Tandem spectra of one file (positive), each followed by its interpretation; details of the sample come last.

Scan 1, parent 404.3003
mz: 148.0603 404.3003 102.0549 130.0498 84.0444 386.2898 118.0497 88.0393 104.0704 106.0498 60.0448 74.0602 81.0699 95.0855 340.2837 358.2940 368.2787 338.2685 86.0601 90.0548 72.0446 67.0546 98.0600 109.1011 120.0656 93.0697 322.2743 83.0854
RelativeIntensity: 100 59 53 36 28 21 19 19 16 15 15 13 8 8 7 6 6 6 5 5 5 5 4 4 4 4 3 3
ann: [C5H10NO4+] [C21H42NO6+ precursor] [C4H8NO2+] [C5H8NO3+] [C4H6NO+] [C21H40NO5+ loss of H2O] [C4H8NO3+] [C3H6NO2+] [C4H10NO2+] [C3H8NO3+] [C2H6NO+] [C3H8NO+] [C6H9+] [C7H11+] [C20H38NO3+ loss of CH2O2 + H2O] [C20H40NO4+ loss of CH2O2] [C21H38NO4+ loss of 2 H2O] [C20H36NO3+ loss of CH6O3] [C4H8NO+] [C3H8NO2+] [C3H6NO+] [C5H7+] - - - - - -
Call: Ion C21H42NO6+, likely [M+H]+ of C21H41NO6; structure open. Estimated probability 0.98. Observed at 334 s.

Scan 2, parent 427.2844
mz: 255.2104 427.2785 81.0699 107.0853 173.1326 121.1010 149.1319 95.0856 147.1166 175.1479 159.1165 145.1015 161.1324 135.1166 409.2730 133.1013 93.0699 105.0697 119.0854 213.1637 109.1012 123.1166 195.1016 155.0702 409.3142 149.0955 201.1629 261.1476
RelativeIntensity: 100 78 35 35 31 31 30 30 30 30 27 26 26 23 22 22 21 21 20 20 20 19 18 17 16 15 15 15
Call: Unknown. Observed at 319 s.

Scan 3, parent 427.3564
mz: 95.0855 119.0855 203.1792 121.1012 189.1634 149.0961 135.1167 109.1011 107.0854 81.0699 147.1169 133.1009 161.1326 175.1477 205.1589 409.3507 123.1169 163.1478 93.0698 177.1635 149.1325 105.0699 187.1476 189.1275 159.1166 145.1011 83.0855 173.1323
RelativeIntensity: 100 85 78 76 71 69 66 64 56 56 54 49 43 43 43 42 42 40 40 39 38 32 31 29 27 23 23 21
ann: [C7H11+] [C9H11+] [C15H23+] - [C14H21+] [C10H13O+] - [C8H13+] [C8H11+] [C6H9+] - - [C12H17+] [C13H19+] [C14H21O+] - [C9H15+] [C12H19+] [C7H9+] [C13H21+] [C11H17+] [C8H9+] [C14H19+] - [C12H15+] - [C6H11+] [C13H17+]
Call: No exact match. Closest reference: a known compound, CC(=CCCC(C)C1CCC2(C)C3=CCC4C(C)(C)C(=O)CCC4(C)C3CCC12C)C(=O)O ([M+H]+ 455.3520), shifted by -27.9949 (-CO). (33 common, 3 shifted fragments) That gives C29H46O2 ([M+H]+). Treat the relationship as a lead only. Observed at 328 s.

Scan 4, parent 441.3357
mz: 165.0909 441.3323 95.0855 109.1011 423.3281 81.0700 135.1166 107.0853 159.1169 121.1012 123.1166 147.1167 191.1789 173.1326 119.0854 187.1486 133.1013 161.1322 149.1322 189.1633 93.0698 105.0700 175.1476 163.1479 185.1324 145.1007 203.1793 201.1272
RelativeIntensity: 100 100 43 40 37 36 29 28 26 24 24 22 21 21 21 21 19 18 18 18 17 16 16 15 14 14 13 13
ann: [C10H13O2+] [C29H45O3+ precursor] [C7H11+] [C8H13+] - [C6H9+] - [C8H11+] [C12H15+] - [C9H15+] - - [C13H17+] [C9H11+] [C14H19+] - [C12H17+] [C11H17+] [C14H21+] [C7H9+] [C8H9+] [C13H19+] [C12H19+] [C14H17+] - [C15H23+] -
Call: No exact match. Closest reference: 24-oxocholesterol (LMST01010133), CC(C)C(=O)CCC(C)C1CCC2C3CC=C4CC(O)CCC4(C)C3CCC12C ([M+H-H2O]+ 383.3308), shifted by +58.0055 (+C2H2O2). (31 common, 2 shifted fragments) That gives C29H45O3+. The link is tentative. Observed at 312 s.

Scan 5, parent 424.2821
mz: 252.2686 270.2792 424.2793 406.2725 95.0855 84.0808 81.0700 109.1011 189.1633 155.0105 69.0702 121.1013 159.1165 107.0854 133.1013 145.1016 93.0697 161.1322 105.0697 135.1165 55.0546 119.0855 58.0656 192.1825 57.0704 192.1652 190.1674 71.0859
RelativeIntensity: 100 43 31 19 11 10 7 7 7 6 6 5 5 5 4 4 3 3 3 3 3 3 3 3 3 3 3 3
ann: [C17H34N+ loss of C3H9O6P] [C17H36NO+ loss of C3H7O5P] [C20H43NO6P+ precursor] [C20H41NO5P+ loss of H2O] [C7H11+] [C5H10N+] [C6H9+] [C8H13+] [C14H21+] [C3H8O5P+] [C5H9+] - [C12H15+] [C8H11+] - - - - - - - - - - - - - -
Call: Ion C20H43NO6P+, likely [M+H]+ of C20H42NO6P; structure open. Likely class: Glycerophospholipids. Estimated probability 0.85. Observed at 360 s.

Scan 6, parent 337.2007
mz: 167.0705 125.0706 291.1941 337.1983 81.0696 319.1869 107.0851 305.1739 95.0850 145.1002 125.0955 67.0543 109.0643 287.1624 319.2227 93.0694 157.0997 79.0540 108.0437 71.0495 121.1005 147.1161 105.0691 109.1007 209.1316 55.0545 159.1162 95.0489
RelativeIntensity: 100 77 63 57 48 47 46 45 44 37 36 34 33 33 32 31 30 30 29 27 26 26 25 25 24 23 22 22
ann: [C9H11O3+ loss of C10H18O2] - - [C19H29O5+ precursor] [C6H9+] - [C8H11+] [C18H25O4+ loss of CH4O] [C7H11+] - [C8H13O+] [C5H7+] [C7H9O+] - - [C7H9+] - [C6H7+] - [C4H7O+] - - [C8H9+] [C8H13+] [C16H17+ loss of C3H12O5] [C4H7+] [C12H15+ loss of C7H14O5] [C6H7O+]
Call: Ion formula C19H29O5+; adduct and structure open. Estimated probability 0.95. Observed at 310 s.

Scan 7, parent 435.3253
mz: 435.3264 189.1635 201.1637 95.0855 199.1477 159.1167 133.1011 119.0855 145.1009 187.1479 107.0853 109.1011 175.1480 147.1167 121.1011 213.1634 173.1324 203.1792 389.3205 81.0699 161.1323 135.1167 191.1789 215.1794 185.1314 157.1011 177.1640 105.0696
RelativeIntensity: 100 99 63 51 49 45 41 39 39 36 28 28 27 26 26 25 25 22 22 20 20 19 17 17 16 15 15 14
ann: [C30H43O2+ precursor] [C14H21+] [C15H21+] [C7H11+] [C15H19+] [C12H15+] - [C9H11+] - [C14H19+] [C8H11+] [C8H13+] [C13H19+] - - [C16H21+] [C13H17+] [C15H23+] [C29H41+ loss of CH2O2] [C6H9+] [C12H17+] - [C14H23+] [C16H23+] - [C12H13+] [C13H21+] [C8H9+]
Call: Ion formula C30H43O2+; adduct and structure open. Estimated probability 1.00. Observed at 316 s.

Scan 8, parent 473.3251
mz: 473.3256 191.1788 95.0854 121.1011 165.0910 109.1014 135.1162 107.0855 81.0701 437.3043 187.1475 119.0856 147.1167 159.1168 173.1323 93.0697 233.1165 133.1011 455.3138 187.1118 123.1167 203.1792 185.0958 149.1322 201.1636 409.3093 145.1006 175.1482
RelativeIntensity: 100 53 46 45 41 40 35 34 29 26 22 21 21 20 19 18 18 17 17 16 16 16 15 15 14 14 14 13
ann: [C29H45O5+ precursor] [C14H23+] [C7H11+] - - [C8H13+] - [C8H11+] [C6H9+] [C29H41O3+ loss of 2 H2O] [C14H19+] [C9H11+] - [C12H15+] [C13H17+] [C7H9+] [C14H17O3+] - - [C13H15O+] [C9H15+] [C15H23+] [C13H13O+] [C11H17+] [C15H21+] [C28H41O2+ loss of CH2O2 + H2O] - [C13H19+]
Call: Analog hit: Platanic acid | CC(=O)C1CCC2(C(=O)O)CCC3(C)C(CCC4C5(C)CCC(O)C(C)(C)C5CCC43C)C12 | [M+H]+ | delta +13.9793 | +O -H2. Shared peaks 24, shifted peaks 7. So [M+H]+ of C29H44O5. The scaffold is a hypothesis. Observed at 341 s.

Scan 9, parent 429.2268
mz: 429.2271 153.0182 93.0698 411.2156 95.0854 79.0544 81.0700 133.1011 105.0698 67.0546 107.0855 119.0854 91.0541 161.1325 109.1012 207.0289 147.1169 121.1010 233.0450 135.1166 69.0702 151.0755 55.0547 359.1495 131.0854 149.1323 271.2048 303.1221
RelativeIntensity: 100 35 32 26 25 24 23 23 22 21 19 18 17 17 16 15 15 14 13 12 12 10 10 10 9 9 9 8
ann: [C25H33O6+ precursor] - [C7H9+] [C25H31O5+ loss of H2O] [C7H11+] [C6H7+] [C6H9+] - [C8H9+] [C5H7+] [C8H11+] [C9H11+] [C7H7+] [C12H17+] [C8H13+] - - - [C12H9O5+ loss of C13H24O] - [C5H9+] - [C4H7+] [C20H23O6+ loss of C5H10] [C10H11+] [C11H17+] - [C17H19O5+ loss of C8H14O]
Call: Level 3: related to FA 18:4, with +C7H4O4 (+152.0110 Da). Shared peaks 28, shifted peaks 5. Formula C25H32O6, [M+H]+. Suggests a galloyl group added. The formula is firmer than the structure. Observed at 349 s.

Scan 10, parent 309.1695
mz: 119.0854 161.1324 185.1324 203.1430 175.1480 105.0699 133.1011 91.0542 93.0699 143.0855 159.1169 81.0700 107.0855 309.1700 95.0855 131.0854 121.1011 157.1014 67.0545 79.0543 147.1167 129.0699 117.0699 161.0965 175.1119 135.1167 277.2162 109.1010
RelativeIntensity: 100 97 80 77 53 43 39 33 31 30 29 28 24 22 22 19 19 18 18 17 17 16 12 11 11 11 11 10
ann: [C9H11+ loss of C8H14O5] [C12H17+ loss of C5H8O5] [C14H17+ loss of C3H8O5] [C14H19O+ loss of C3H6O4] [C13H19+ loss of C4H6O5] [C8H9+] - [C7H7+] [C7H9+] [C11H11+ loss of C6H14O5] [C12H15+ loss of C5H10O5] [C6H9+] [C8H11+] [C17H25O5+ precursor] [C7H11+] [C10H11+ loss of C7H14O5] - [C12H13+ loss of C5H12O5] [C5H7+] [C6H7+] - [C10H9+ loss of C7H16O5] [C9H9+ loss of C8H16O5] [C11H13O+ loss of C6H12O4] [C12H15O+ loss of C5H10O4] - - [C8H13+]
Call: Ion formula C17H25O5+; adduct and structure open. Estimated probability 0.99. Observed at 343 s.

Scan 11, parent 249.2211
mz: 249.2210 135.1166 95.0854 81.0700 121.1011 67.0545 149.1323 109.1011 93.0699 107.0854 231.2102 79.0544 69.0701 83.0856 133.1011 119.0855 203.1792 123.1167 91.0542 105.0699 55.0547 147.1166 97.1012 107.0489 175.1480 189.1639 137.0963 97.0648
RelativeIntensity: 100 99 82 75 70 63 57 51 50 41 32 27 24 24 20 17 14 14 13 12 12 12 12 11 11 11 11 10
ann: [C17H29O+ precursor] - [C7H11+ loss of C10H18O] [C6H9+ loss of C11H20O] - [C5H7+ loss of C12H22O] [C11H17+ loss of C6H12O] [C8H13+ loss of C9H16O] [C7H9+ loss of C10H20O] [C8H11+ loss of C9H18O] [C17H27+ loss of H2O] [C6H7+ loss of C11H22O] [C5H9+ loss of C12H20O] [C6H11+ loss of C11H18O] - [C9H11+ loss of C8H18O] - [C9H15+ loss of C8H14O] [C7H7+ loss of C10H22O] [C8H9+ loss of C9H20O] [C4H7+ loss of C13H22O] - [C7H13+ loss of C10H16O] [C7H7O+ loss of C10H22] [C13H19+ loss of C4H10O] - [C9H13O+ loss of C8H16] [C6H9O+ loss of C11H20]
Call: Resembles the [M+H-H2O]+ spectrum of FA 18:3;O (m/z 277.2162); the precursor differs by -CO. (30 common, 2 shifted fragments) Ion formula C17H29O+. The formula is firmer than the structure. Observed at 337 s.

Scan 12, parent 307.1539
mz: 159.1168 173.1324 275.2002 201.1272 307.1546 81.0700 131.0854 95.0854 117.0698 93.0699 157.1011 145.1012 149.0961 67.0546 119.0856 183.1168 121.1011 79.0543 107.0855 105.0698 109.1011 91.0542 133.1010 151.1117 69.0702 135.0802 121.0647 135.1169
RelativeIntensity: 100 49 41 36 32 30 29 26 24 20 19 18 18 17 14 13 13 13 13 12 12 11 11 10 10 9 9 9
ann: [C12H15+ loss of C5H8O5] [C13H17+ loss of C4H6O5] - [C14H17O+ loss of C3H6O4] [C17H23O5+ precursor] [C6H9+] [C10H11+ loss of C7H12O5] [C7H11+] [C9H9+ loss of C8H14O5] [C7H9+] [C12H13+ loss of C5H10O5] - [C10H13O+ loss of C7H10O4] [C5H7+] [C9H11+ loss of C8H12O5] [C14H15+ loss of C3H8O5] - [C6H7+] [C8H11+] [C8H9+] [C8H13+ loss of C9H10O5] [C7H7+] - [C10H15O+ loss of C7H8O4] [C5H9+] [C9H11O+ loss of C8H12O4] [C8H9O+ loss of C9H14O4] -
Call: Ion formula C17H23O5+; adduct and structure open. Estimated probability 0.99. Observed at 346 s.

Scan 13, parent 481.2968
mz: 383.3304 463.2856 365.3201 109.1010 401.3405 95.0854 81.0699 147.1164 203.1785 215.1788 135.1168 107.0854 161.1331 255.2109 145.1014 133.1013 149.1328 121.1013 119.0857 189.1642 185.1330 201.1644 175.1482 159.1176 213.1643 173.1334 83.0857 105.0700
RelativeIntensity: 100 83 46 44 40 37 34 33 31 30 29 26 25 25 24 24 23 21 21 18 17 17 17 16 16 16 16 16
ann: [C27H43O+ loss of H2O4S] - - [C8H13+] [C27H45O2+ loss of SO3] [C7H11+] [C6H9+] - [C15H23+] [C16H23+] - [C8H11+] [C12H17+] [C19H27+] - - [C11H17+] - [C9H11+] [C14H21+] [C14H17+] [C15H21+] [C13H19+] [C12H15+] [C16H21+] [C13H17+] [C6H11+] [C8H9+]
Call: Ion C27H45O5S+, likely [M+H-2H2O]+ of C27H48O7S; structure open. Estimated probability 0.92. Observed at 309 s.
Chance of each structure for C27H48O7S [M+H-2H2O]+: CC(CCCC(C)C1CCC2C3C(O)CC4CC(O)CCC4(C)C3CC(O)C12C)COS(=O)(=O)O (in silico) 0.10 | none of these 0.90

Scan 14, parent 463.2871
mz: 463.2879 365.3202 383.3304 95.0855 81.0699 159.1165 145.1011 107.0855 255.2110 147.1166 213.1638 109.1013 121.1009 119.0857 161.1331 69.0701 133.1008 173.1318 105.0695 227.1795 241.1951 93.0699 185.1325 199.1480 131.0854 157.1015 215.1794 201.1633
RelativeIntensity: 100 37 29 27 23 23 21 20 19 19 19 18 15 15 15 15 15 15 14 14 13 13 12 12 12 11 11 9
ann: [C27H43O4S+ precursor] [C27H41+ loss of H2O4S] [C27H43O+ loss of SO3] [C7H11+] [C6H9+] [C12H15+] - [C8H11+] [C19H27+] - [C16H21+] [C8H13+] - [C9H11+] [C12H17+] [C5H9+] - [C13H17+] [C8H9+] [C17H23+] [C18H25+] [C7H9+] [C14H17+] [C15H19+] [C10H11+] [C12H13+] [C16H23+] [C15H21+]
Call: Ion C27H43O4S+, likely [M+H-2H2O]+ of C27H46O6S; structure open. Likely class: Steroids and steroid derivatives. Estimated probability 0.90. Observed at 313 s.

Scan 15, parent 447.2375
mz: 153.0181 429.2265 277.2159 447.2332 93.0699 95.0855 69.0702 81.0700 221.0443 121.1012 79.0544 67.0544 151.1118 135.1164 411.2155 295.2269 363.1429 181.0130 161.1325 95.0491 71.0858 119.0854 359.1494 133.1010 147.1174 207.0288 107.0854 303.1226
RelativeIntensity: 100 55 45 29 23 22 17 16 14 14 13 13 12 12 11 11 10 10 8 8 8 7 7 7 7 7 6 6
ann: [C7H5O4+] [C25H33O6+ loss of H2O] [C18H29O2+ loss of C7H6O5] [C25H35O7+ precursor] [C7H9+] [C7H11+] [C5H9+] [C6H9+] [C11H9O5+] - [C6H7+] [C5H7+] [C10H15O+] - [C25H31O5+ loss of 2 H2O] [C18H31O3+ loss of C7H4O4] [C19H23O7+ loss of C6H12] [C8H5O5+] [C12H17+] [C6H7O+] [C5H11+] [C9H11+] [C20H23O6+ loss of C5H12O] - - [C10H7O5+] [C8H11+] [C17H19O5+ loss of C8H16O2]
Call: Ion formula C25H35O7+; adduct and structure open. Estimated probability 0.98. Observed at 349 s.

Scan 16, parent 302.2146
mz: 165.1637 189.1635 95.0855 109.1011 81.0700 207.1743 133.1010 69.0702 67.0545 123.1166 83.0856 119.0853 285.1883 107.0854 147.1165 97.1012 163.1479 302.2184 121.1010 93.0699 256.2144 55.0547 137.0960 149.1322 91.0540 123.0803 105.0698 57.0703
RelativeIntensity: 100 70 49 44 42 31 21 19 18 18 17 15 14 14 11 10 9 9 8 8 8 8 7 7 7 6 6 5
ann: [C12H21+ loss of C4H11NO2S] [C14H21+ loss of C2H11NO2S] [C7H11+] [C8H13+ loss of C8H19NO2S] [C6H9+] [C14H23O+ loss of C2H9NOS] - [C5H9+] [C5H7+] [C9H15+ loss of C7H17NO2S] [C6H11+] [C9H11+ loss of C7H21NO2S] [C16H29O2S+ loss of NH3] [C8H11+ loss of C8H21NO2S] - [C7H13+] [C12H19+ loss of C4H13NO2S] - - [C7H9+] - [C4H7+] [C9H13O+ loss of C7H19NOS] [C11H17+ loss of C5H15NO2S] [C7H7+] [C8H11O+ loss of C8H21NOS] [C8H9+ loss of C8H23NO2S] [C4H9+]
Call: Best ion formula, uncertain: C16H32NO2S+. Estimated probability 0.81. Observed at 315 s.

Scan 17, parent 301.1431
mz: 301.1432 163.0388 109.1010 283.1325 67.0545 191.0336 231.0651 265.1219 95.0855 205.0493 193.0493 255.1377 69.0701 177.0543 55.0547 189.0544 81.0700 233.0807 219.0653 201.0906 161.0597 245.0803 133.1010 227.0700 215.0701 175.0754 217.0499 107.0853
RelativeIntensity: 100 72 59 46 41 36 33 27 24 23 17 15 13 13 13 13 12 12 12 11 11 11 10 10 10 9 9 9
ann: [C18H21O4+ precursor] [C9H7O3+ loss of C9H14O] [C8H13+ loss of C10H8O4] [C18H19O3+ loss of H2O] [C5H7+] [C10H7O4+ loss of C8H14] [C13H11O4+ loss of C5H10] [C18H17O2+ loss of 2 H2O] [C7H11+] [C11H9O4+ loss of C7H12] [C10H9O4+ loss of C8H12] [C17H19O2+ loss of CH2O2] [C5H9+] [C10H9O3+ loss of C8H12O] [C4H7+] [C11H9O3+ loss of C7H12O] [C6H9+] [C13H13O4+ loss of C5H8] [C12H11O4+ loss of C6H10] [C13H13O2+ loss of C5H8O2] [C10H9O2+ loss of C8H12O2] [C14H13O4+ loss of C4H8] - [C14H11O3+ loss of C4H10O] [C13H11O3+ loss of C5H10O] [C11H11O2+ loss of C7H10O2] [C12H9O4+ loss of C6H12] [C8H11+ loss of C10H10O4]
Call: Ion formula C18H21O4+; adduct and structure open. Estimated probability 1.00. Observed at 337 s.

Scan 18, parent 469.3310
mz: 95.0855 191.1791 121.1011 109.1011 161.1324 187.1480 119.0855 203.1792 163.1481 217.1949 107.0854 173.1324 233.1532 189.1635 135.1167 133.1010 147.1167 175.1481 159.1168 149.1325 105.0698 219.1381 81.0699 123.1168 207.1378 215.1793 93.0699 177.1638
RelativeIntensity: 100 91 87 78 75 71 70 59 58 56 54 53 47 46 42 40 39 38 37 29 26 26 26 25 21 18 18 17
ann: [C7H11+] [C14H23+] - [C8H13+] [C12H17+] [C14H19+] [C9H11+] [C15H23+] [C12H19+] [C16H25+] [C8H11+] [C13H17+] [C15H21O2+] [C14H21+] - - - [C13H19+] [C12H15+] [C11H17+] [C8H9+] [C14H19O2+] [C6H9+] [C9H15+] [C13H19O2+] - [C7H9+] [C13H21+]
Call: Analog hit: 3-O-acetyl-11-hydroxy-beta-boswellic acid | CC(=O)OC1CCC2(C)C(CCC3(C)C2C(O)C=C2C4C(C)C(C)CCC4(C)CCC23C)C1(C)C(=O)O | [M+H-H2O]+ | delta -28.0313 | -C2H4. 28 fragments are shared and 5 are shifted. That gives C30H45O4+. The link is tentative. Observed at 342 s.

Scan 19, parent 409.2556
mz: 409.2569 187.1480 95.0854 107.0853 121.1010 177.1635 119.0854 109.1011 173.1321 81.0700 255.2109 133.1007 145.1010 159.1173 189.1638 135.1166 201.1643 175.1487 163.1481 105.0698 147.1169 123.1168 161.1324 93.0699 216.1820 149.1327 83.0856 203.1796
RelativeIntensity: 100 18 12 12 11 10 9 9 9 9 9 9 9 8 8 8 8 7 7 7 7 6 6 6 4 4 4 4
ann: [C21H38NaO6+ precursor] [C14H19+] [C7H11+] [C8H11+] - [C13H21+] [C9H11+] [C8H13+] [C13H17+] [C6H9+] [C19H27+ loss of C2H11NaO6] - - [C12H15+] [C14H21+] - [C15H21+] [C13H19+] [C12H19+] [C8H9+] - [C9H15+] [C12H17+] [C7H9+] - [C11H17+] [C6H11+] [C15H23+]
Call: Ion formula C21H38NaO6+; adduct and structure open. Another ion of the same compound would help confirm this. Estimated probability 0.90. Observed at 317 s.

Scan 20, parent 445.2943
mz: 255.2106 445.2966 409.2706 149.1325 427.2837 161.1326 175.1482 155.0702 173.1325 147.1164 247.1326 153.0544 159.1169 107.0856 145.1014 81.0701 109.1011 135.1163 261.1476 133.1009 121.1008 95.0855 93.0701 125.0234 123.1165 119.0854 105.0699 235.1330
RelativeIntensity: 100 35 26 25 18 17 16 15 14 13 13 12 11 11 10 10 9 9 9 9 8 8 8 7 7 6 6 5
ann: [C19H27+ loss of C8H14O5] [C27H41O5+ precursor] - [C11H17+] [C27H39O4+ loss of H2O] [C12H17+] [C13H19+] - [C13H17+] - [C15H19O3+ loss of C12H22O2] - [C12H15+] [C8H11+] - [C6H9+] [C8H13+] - [C16H21O3+ loss of C11H20O2] - - [C7H11+] [C7H9+] [C6H5O3+] - [C9H11+] [C8H9+] [C14H19O3+]
Call: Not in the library, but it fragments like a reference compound (CC(C(=O)Oc1coc(CO)cc1=O)C1CCC2C3C(O)CC4CC(O)CCC4(C)C3CCC12C) offset by -43.9898 = -CO2. (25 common, 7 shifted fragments) So [M+H]+ of C27H40O5. The formula is firmer than the structure. Observed at 318 s.

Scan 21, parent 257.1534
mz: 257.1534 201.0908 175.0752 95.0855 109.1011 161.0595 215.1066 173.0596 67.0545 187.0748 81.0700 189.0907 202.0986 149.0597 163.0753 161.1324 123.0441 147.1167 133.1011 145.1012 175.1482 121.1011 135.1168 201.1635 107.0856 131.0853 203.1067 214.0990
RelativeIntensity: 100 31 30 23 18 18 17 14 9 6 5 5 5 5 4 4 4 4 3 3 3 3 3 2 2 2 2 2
ann: [C17H21O2+ precursor] [C13H13O2+ loss of C4H8] [C11H11O2+ loss of C6H10] [C7H11+ loss of C10H10O2] [C8H13+ loss of C9H8O2] [C10H9O2+ loss of C7H12] [C14H15O2+ loss of C3H6] [C11H9O2+ loss of C6H12] [C5H7+ loss of C12H14O2] [C12H11O2+ loss of C5H10] [C6H9+ loss of C11H12O2] [C12H13O2+ loss of C5H8] [C13H14O2+•] [C9H9O2+ loss of C8H12] [C10H11O2+ loss of C7H10] [C12H17+ loss of C5H4O2] [C7H7O2+ loss of C10H14] - - - [C13H19+ loss of C4H2O2] - - [C15H21+ loss of C2O2] [C8H11+ loss of C9H10O2] [C10H11+ loss of C7H10O2] [C13H15O2+ loss of C4H6] -
Call: Ion formula C17H21O2+; adduct and structure open. Estimated probability 0.99. Observed at 337 s.

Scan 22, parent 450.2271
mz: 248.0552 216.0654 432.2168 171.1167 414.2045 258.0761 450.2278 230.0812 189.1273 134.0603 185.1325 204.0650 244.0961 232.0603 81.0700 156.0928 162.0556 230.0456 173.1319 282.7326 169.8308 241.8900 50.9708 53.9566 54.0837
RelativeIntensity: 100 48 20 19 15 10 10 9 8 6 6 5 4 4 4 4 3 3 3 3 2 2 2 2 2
ann: [C12H10NO5+] [C12H10NO3+] [C27H30NO4+ loss of H2O] [C13H15+] - [C14H12NO4+ loss of C13H20O] [C27H32NO5+ precursor] [C13H12NO3+] [C13H17O+] [C8H8NO+] [C14H17+] [C11H10NO3+] [C14H14NO3+] - - - - - - - - - - - -
Call: Best ion formula, uncertain: C27H32NO5+. Estimated probability 0.87. Observed at 319 s.

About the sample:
Source given for the study: environmental samples
Instrument: Q Exactive
Run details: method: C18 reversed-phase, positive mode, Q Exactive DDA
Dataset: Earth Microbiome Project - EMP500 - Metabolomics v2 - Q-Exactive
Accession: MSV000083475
